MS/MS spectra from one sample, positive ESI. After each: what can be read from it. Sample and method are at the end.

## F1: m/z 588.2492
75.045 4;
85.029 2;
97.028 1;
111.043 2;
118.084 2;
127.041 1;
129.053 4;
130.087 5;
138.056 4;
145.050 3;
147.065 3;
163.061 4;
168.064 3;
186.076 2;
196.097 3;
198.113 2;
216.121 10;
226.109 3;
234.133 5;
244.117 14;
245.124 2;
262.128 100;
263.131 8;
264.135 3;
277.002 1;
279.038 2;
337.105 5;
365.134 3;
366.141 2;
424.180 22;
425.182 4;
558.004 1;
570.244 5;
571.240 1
C23H42NO16+; most likely C23H41NO16 as [M+H]+. No structure assigned. Confidence 0.95. Eluted at 0.4 min.
Annotated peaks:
  570.244: C23H40NO15+ (loss of H2O)
  424.180: C17H30NO11+
  262.128: C11H20NO6+
  244.117: C18H14N+
  234.133: C10H20NO5+
  130.087: C6H12NO2+
  75.045: C3H7O2+

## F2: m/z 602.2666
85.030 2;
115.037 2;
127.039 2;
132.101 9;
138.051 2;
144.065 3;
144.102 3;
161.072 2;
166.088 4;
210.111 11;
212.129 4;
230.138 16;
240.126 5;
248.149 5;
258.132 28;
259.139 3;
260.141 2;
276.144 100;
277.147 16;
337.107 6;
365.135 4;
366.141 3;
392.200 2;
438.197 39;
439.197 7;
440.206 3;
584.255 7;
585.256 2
C24H44NO16+; most likely C24H43NO16 as [M+H]+. No structure assigned. Confidence 0.97. Eluted at 0.5 min.
Annotated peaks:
  584.255: C24H42NO15+ (loss of H2O)
  439.197: C22H31O9+
  438.197: C18H32NO11+
  276.144: C12H22NO6+
  258.132: C19H16N+
  248.149: C11H22NO5+
  240.126: C12H18NO4+
  230.138: C11H20NO4+
  212.129: C11H18NO3+
  132.101: C6H14NO2+

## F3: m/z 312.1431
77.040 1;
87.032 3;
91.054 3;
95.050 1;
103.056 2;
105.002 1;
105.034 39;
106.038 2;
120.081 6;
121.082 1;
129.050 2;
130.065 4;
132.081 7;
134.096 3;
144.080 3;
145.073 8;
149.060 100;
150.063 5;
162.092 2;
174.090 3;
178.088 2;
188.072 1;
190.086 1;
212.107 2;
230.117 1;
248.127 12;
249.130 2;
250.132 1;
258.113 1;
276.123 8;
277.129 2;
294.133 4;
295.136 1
The ion is C15H22NO6+. Confidence 0.98. Eluted at 0.9 min.
Annotated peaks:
  294.133: C15H20NO5+ (loss of H2O)
  276.123: C15H18NO4+ (loss of 2 H2O)
  149.060: C9H9O2+
  132.081: C9H10N+
  120.081: C8H10N+
  105.034: C7H5O+

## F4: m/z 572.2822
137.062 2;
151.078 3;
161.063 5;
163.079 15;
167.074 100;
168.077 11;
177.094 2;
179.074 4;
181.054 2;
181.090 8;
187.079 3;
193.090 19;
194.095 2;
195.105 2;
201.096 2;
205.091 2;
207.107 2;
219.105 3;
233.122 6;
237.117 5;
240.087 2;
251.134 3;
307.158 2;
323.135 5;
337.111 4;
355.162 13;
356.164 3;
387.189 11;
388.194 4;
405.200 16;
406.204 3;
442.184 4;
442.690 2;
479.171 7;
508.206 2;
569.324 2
The ion is C27H42NO12+. Confidence 0.96. Eluted at 3.4 min.
Annotated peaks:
  405.200: C15H33O12+
  387.189: C15H31O11+
  355.162: C14H27O10+
  323.135: C13H23O9+

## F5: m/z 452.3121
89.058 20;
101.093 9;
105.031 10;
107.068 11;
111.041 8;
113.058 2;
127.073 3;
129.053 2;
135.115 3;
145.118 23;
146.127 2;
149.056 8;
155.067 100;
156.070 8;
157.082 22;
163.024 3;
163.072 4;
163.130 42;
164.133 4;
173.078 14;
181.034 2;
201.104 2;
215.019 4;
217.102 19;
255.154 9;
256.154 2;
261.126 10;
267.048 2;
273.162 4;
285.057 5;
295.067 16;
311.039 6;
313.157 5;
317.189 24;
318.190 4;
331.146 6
No annotation. Eluted at 6.6 min.

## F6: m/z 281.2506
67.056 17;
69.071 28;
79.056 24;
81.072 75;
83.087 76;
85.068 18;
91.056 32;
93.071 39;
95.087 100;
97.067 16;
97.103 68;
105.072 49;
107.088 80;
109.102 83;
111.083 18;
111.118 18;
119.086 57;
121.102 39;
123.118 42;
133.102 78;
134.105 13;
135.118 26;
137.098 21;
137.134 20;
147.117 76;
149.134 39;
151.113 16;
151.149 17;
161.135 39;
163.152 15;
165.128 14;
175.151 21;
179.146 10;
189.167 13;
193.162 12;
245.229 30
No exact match. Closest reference: FA 16:1 ([M+H]+ 255.2319), shifted by +26.0157 (+C2H2). (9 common, 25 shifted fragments) So [M+H]+ of C18H32O2. Most simply C2H2 more (two carbons and a double bond), position undetermined. The formula is firmer than the structure. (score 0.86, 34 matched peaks). Eluted at 8.1 min.
Annotated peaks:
  193.162: C13H21O+ (loss of C5H12O)
  179.146: C12H19O+
  165.128: C11H17O+
  151.149: C11H19+
  151.113: C10H15O+
  149.134: C11H17+
  147.117: C11H15+
  137.134: C10H17+
  137.098: C9H13O+
  135.118: C10H15+
  133.102: C10H13+
  123.118: C9H15+
  121.102: C9H13+
  119.086: C9H11+
  111.118: C8H15+
  111.083: C7H11O+
  109.102: C8H13+
  107.088: C8H11+
  105.072: C8H9+
  97.103: C7H13+
  97.067: C6H9O+
  95.087: C7H11+
  93.071: C7H9+
  91.056: C7H7+
  83.087: C6H11+
  81.072: C6H9+
  79.056: C6H7+
  69.071: C5H9+
  67.056: C5H7+

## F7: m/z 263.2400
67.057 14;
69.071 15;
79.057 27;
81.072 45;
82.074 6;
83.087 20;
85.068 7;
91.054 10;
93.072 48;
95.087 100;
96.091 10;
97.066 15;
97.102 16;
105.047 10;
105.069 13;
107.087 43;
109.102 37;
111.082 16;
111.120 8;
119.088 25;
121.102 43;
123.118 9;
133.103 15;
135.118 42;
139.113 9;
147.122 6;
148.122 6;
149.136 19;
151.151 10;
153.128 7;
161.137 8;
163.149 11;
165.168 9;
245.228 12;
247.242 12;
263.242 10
C18H31O+; most likely C18H30O as [M+H]+. No structure assigned. Confidence 0.70. Eluted at 8.1 min.
Annotated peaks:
  263.242: C18H31O+ precursor
  245.228: C18H29+ (loss of H2O)
  163.149: C12H19+
  153.128: C10H17O+
  151.151: C11H19+
  139.113: C9H15O+
  135.118: C10H15+
  133.103: C10H13+
  123.118: C9H15+
  121.102: C9H13+
  119.088: C9H11+
  111.082: C7H11O+
  109.102: C8H13+
  107.087: C8H11+
  105.069: C8H9+
  97.102: C7H13+
  97.066: C6H9O+
  95.087: C7H11+
  93.072: C7H9+
  91.054: C7H7+
  83.087: C6H11+
  81.072: C6H9+
  79.057: C6H7+
  69.071: C5H9+

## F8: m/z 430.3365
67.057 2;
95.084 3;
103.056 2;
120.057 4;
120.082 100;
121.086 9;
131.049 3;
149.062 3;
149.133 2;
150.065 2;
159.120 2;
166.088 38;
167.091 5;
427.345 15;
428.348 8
C27H44NO3+; most likely C27H43NO3 as [M+H]+. No structure assigned. Class: Carboxylic acids and derivatives. Confidence 0.98. Eluted at 8.5 min.
Annotated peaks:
  166.088: C9H12NO2+
  120.082: C8H10N+

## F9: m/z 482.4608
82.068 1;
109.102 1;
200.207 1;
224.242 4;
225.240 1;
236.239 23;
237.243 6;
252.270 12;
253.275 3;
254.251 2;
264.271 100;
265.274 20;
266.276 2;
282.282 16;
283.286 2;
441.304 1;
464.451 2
Cer 18:1;O2/12:0, C30H59NO3, [M+H]+; ceramide by its class-specific fragments. Eluted at 9.7 min.
Annotated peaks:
  282.282: C18H36NO+
  264.271: C18H34N+
  252.270: C17H34N+
  236.239: C16H30N+
  224.242: C15H30N+

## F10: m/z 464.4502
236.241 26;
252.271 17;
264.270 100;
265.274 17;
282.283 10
ceramide; Cer 18:1;O2/12:0; C30H59NO3; [M+H-H2O]+. Double-bond positions are not determined. Eluted at 9.7 min.
Annotated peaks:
  282.283: C18H36NO+
  264.270: C18H34N+
  252.271: C17H34N+
  236.241: C16H30N+

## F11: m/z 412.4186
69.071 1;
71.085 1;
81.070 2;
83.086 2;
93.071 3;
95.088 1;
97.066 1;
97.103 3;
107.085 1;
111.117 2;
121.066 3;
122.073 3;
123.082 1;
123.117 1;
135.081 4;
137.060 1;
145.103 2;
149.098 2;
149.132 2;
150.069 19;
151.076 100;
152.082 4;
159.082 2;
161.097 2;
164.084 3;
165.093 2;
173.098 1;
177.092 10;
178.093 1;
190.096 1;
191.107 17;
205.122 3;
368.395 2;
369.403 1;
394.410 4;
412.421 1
Formula only (level 4): C26H53NO2, [M+H]+. Eluted at 10.4 min.

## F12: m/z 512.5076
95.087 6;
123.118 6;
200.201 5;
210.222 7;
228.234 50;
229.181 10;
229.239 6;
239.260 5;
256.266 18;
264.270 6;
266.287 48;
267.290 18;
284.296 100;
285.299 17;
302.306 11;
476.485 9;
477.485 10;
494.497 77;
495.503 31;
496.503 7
C32H65NO3, [M+H]+: Cer 32:0;O2 or an isomer (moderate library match). (ceramide). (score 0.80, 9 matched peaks). Eluted at 10.5 min.
Annotated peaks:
  494.497: C32H64NO2+ (loss of H2O)
  476.485: C32H62NO+ (loss of 2 H2O)
  302.306: C18H40NO2+
  284.296: C18H38NO+
  266.287: C18H36N+
  256.266: C16H34NO+
  228.234: C14H30NO+
  123.118: C9H15+
  95.087: C7H11+

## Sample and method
Organism or sample type: Homo sapiens
Instrument: maXis
Preparation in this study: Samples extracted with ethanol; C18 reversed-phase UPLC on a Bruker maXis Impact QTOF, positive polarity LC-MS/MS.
Method: C18 RP-UPLC maXis Impact positive mode
Clinical group: healthy late preterm infant
Material: feces
Keywords: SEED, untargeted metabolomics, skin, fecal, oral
